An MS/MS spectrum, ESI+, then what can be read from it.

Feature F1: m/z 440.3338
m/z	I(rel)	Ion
79.053	0.07
81.070	0.06	C6H9+
85.028	0.66	C4H5O2+
93.069	0.06	C7H9+
95.085	0.05	C7H11+
440.335	1.00	C25H46NO5+ precursor
Call: Composition C25H46NO5+; not identified further. (p = 1.00). Eluted at 7.5 min.

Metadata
Species: Mus musculus
MS platform: impact II
Material: brown adipose tissue
Method: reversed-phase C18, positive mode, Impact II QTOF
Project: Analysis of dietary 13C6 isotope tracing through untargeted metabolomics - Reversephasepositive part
Keywords: Kidney
